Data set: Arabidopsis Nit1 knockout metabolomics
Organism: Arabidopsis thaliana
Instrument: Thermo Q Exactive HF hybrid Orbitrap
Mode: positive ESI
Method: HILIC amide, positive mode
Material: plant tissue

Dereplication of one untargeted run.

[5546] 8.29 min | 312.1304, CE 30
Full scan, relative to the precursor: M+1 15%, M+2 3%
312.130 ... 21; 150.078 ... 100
C12H18N5O5+; most likely C12H17N5O5 as [M+H]+. No structure assigned. (p = 0.97).
Candidates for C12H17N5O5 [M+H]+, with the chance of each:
- CNc1ncnc2c1ncn2C1OC(CO)C(O)C(O)C1O, p=15%
- Cn1cnc2c(ncn2C2OC(CO)C(O)C(O)C2O)c1=N, p=4%
- none of these, p=81%
Peaks:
- 312.130 C12H18N5O5+ precursor
- 150.078 C6H8N5+ (loss of C6H10O5)

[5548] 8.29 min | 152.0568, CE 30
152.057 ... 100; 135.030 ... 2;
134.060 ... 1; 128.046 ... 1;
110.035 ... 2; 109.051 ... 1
The ion is C5H6N5O+. Likely class: Imidazopyrimidines. (p = 1.00).
Peaks:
- 152.057 C5H6N5O+ precursor
- 135.030 C5H3N4O+ (loss of NH3)
- 110.035 C4H4N3O+ (loss of CH2N2)
- 109.051 C4H5N4+ (loss of HNCO)

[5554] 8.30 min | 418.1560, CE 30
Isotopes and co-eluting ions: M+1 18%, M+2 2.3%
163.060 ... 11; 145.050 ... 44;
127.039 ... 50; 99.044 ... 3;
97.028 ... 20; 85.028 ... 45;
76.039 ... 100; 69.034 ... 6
The ion is C14H28NO13+. This ion alone may not settle the call. (p = 0.96).
Peaks:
- 163.060 C6H11O5+
- 145.050 C6H9O4+
- 127.039 C6H7O3+
- 97.028 C5H5O2+
- 85.028 C4H5O2+
- 76.039 C2H6NO2+
- 69.034 C4H5O+
